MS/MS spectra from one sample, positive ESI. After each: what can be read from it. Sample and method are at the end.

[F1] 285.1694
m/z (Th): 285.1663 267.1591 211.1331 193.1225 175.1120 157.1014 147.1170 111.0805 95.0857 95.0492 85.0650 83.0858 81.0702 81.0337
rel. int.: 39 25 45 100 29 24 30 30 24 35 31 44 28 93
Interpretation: Ion formula C15H25O5+; adduct and structure open. Class: Fatty Acyls. Confidence 1.00. It comes off at 3.8 min.
Peaks:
  81.0337: C5H5O+
  81.0702: C6H9+
  83.0858: C6H11+
  85.0650: C5H9O+
  95.0492: C6H7O+ (loss of C9H18O4)
  95.0857: C7H11+ (loss of C8H14O5)
  111.0805: C7H11O+ (loss of C8H14O4)
  147.1170: C11H15+ (loss of C4H10O5)
  157.1014: C12H13+ (loss of C3H12O5)
  175.1120: C12H15O+ (loss of C3H10O4)
  193.1225: C12H17O2+ (loss of C3H8O3)
  211.1331: C12H19O3+ (loss of C3H6O2)
  267.1591: C15H23O4+ (loss of H2O)

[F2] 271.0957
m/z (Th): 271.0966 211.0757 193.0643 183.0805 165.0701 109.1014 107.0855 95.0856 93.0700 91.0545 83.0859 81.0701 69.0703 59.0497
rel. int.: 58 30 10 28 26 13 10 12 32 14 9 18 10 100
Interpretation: Ion formula C16H15O4+; adduct and structure open. Confidence 0.99. It comes off at 3.9 min.
Peaks:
  59.0497: C3H7O+
  69.0703: C5H9+
  81.0701: C6H9+ (loss of C10H6O4)
  91.0545: C7H7+ (loss of C9H8O4)
  93.0700: C7H9+ (loss of C9H6O4)
  107.0855: C8H11+ (loss of C8H4O4)
  165.0701: C13H9+ (loss of C3H6O4)
  183.0805: C13H11O+ (loss of C3H4O3)
  193.0643: C14H9O+ (loss of C2H6O3)
  211.0757: C14H11O2+ (loss of C2H4O2)
  271.0966: C16H15O4+ precursor

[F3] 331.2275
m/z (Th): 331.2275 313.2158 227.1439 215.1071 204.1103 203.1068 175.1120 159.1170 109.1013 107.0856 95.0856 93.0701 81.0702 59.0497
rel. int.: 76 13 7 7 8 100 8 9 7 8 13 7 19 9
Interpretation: Ion formula C21H31O3+; adduct and structure open. Possibly formed in the source. Confidence 1.00. It comes off at 4.0 min.
Peaks:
  59.0497: C3H7O+
  81.0702: C6H9+
  93.0701: C7H9+
  95.0856: C7H11+
  107.0856: C8H11+
  109.1013: C8H13+
  159.1170: C12H15+ (loss of C9H16O3)
  175.1120: C12H15O+ (loss of C9H16O2)
  203.1068: C13H15O2+ (loss of C8H16O)
  215.1071: C14H15O2+ (loss of C7H16O)
  227.1439: C16H19O+ (loss of C5H12O2)
  313.2158: C21H29O2+ (loss of H2O)
  331.2275: C21H31O3+ precursor

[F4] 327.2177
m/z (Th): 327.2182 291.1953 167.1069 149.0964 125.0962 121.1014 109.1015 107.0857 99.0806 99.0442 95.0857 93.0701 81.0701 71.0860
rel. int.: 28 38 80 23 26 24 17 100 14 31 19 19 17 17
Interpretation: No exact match. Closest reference: FA 18:4;O ([M+H]+ 293.2111), shifted by +34.0055 (+H2O2). (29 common, 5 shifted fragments) So [M+H]+ of C18H30O5. Treat the relationship as a lead only. It comes off at 4.1 min.
Peaks:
  81.0701: C6H9+
  93.0701: C7H9+
  95.0857: C7H11+
  107.0857: C8H11+
  109.1015: C8H13+
  149.0964: C10H13O+ (loss of C8H18O4)
  167.1069: C10H15O2+ (loss of C8H16O3)
  291.1953: C18H27O3+ (loss of 2 H2O)
  327.2182: C18H31O5+ precursor

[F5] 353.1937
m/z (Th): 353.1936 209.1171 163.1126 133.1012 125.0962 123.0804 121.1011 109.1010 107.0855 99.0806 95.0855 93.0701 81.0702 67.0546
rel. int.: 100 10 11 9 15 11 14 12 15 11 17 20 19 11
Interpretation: Ion formula C17H30NaO6+; adduct and structure open. This ion alone may not settle the call. Confidence 0.94. It comes off at 4.4 min.
Peaks:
  67.0546: C5H7+
  81.0702: C6H9+
  93.0701: C7H9+
  95.0855: C7H11+
  99.0806: C6H11O+
  107.0855: C8H11+
  109.1010: C8H13+
  163.1126: C11H15O+ (loss of C6H15NaO5)
  209.1171: C12H17O3+ (loss of C5H13NaO3)
  353.1936: C17H30NaO6+ precursor

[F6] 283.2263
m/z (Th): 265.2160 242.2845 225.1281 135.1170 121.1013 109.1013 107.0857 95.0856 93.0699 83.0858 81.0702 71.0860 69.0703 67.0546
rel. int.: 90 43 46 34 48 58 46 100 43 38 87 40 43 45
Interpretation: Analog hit: 8-hydroxy-8-(3-octyloxiran-2-yl)octanoic acid | CCCCCCCCC1OC1C(O)CCCCCCC(=O)O | [M+H-H2O]+ | delta -14.0157 | -CH2. (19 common, 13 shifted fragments) That gives C17H31O3+. The link is tentative. It comes off at 4.6 min.
Peaks:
  67.0546: C5H7+
  69.0703: C5H9+
  71.0860: C5H11+
  81.0702: C6H9+
  83.0858: C6H11+
  93.0699: C7H9+ (loss of C10H22O3)
  95.0856: C7H11+ (loss of C10H20O3)
  107.0857: C8H11+ (loss of C9H20O3)
  109.1013: C8H13+ (loss of C9H18O3)
  135.1170: C10H15+ (loss of C7H16O3)
  265.2160: C17H29O2+ (loss of H2O)

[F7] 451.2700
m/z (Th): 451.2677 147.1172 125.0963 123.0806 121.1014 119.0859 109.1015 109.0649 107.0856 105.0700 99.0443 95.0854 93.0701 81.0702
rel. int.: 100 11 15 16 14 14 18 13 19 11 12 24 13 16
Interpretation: Ion formula C25H39O7+; adduct and structure open. Confidence 0.93. It comes off at 4.6 min.
Peaks:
  81.0702: C6H9+
  93.0701: C7H9+
  95.0854: C7H11+
  99.0443: C5H7O2+
  105.0700: C8H9+
  107.0856: C8H11+
  109.0649: C7H9O+
  109.1015: C8H13+
  119.0859: C9H11+
  147.1172: C11H15+
  451.2677: C25H39O7+ precursor

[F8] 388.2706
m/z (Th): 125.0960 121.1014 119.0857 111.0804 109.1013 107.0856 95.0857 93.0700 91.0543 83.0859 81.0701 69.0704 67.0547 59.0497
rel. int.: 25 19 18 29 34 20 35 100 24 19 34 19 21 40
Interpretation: Likely formula C20H34O6 ([M+NH4]+, ion C20H38NO6+). Confidence 0.81. It comes off at 4.6 min.
Peaks:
  59.0497: C3H7O+
  67.0547: C5H7+
  69.0704: C5H9+
  81.0701: C6H9+
  83.0859: C6H11+
  91.0543: C7H7+
  93.0700: C7H9+
  95.0857: C7H11+
  107.0856: C8H11+
  109.1013: C8H13+
  111.0804: C7H11O+
  119.0857: C9H11+

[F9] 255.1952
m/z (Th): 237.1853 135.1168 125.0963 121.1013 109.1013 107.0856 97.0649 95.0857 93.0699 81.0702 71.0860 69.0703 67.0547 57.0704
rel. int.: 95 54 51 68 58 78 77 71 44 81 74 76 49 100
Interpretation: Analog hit: 8-hydroxy-8-(3-octyloxiran-2-yl)octanoic acid | CCCCCCCCC1OC1C(O)CCCCCCC(=O)O | [M+H-H2O]+ | delta -42.0470 | -C3H6. 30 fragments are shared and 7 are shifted. That gives C15H27O3+. Treat the relationship as a lead only. It comes off at 4.6 min.
Peaks:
  57.0704: C4H9+ (loss of C11H18O3)
  67.0547: C5H7+ (loss of C10H20O3)
  69.0703: C5H9+ (loss of C10H18O3)
  71.0860: C5H11+ (loss of C10H16O3)
  81.0702: C6H9+ (loss of C9H18O3)
  93.0699: C7H9+ (loss of C8H18O3)
  95.0857: C7H11+ (loss of C8H16O3)
  97.0649: C6H9O+ (loss of C9H18O2)
  107.0856: C8H11+ (loss of C7H16O3)
  109.1013: C8H13+ (loss of C7H14O3)
  135.1168: C10H15+ (loss of C5H12O3)
  237.1853: C15H25O2+ (loss of H2O)

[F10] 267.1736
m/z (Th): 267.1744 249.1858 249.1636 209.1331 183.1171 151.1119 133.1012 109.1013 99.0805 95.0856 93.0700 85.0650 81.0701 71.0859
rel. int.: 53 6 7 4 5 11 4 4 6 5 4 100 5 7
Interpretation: Best ion formula, uncertain: C19H23O+. Confidence 0.75. It comes off at 4.7 min.
Peaks:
  71.0859: C5H11+ (loss of C14H12O)
  81.0701: C6H9+ (loss of C13H14O)
  85.0650: C5H9O+ (loss of C14H14)
  93.0700: C7H9+ (loss of C12H14O)
  95.0856: C7H11+ (loss of C12H12O)
  99.0805: C6H11O+ (loss of C13H12)
  151.1119: C10H15O+ (loss of C9H8)
  183.1171: C14H15+ (loss of C5H8O)
  249.1636: C19H21+ (loss of H2O)
  267.1744: C19H23O+ precursor

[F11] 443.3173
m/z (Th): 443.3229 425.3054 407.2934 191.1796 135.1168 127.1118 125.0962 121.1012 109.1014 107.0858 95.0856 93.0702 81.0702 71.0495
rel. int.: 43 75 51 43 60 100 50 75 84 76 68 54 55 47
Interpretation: Ion formula C28H43O4+; adduct and structure open. Confidence 1.00. It comes off at 4.7 min.
Peaks:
  71.0495: C4H7O+
  81.0702: C6H9+
  93.0702: C7H9+
  95.0856: C7H11+
  107.0858: C8H11+
  109.1014: C8H13+
  127.1118: C8H15O+
  135.1168: C10H15+
  191.1796: C14H23+
  407.2934: C28H39O2+ (loss of 2 H2O)
  425.3054: C28H41O3+ (loss of H2O)

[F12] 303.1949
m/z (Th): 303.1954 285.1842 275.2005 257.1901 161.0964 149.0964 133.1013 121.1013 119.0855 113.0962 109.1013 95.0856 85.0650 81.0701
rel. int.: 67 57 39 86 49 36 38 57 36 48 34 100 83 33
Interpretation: Ion formula C19H27O3+; adduct and structure open. Confidence 1.00. It comes off at 4.9 min.
Peaks:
  81.0701: C6H9+
  85.0650: C5H9O+
  95.0856: C7H11+
  109.1013: C8H13+ (loss of C11H14O3)
  113.0962: C7H13O+ (loss of C12H14O2)
  119.0855: C9H11+ (loss of C10H16O3)
  149.0964: C10H13O+ (loss of C9H14O2)
  161.0964: C11H13O+ (loss of C8H14O2)
  257.1901: C18H25O+ (loss of CH2O2)
  275.2005: C18H27O2+ (loss of CO)
  285.1842: C19H25O2+ (loss of H2O)
  303.1954: C19H27O3+ precursor

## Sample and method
Sample origin: Homo sapiens
Instrument: Q Exactive
Sample: extract: ethanol-water (9:1); clinical group: healthy; material: arm skin; method: C18 positive ESI, Q Exactive
Study: Amerindians UrbanizationGradient
Keywords: feces, urine, skin, urban
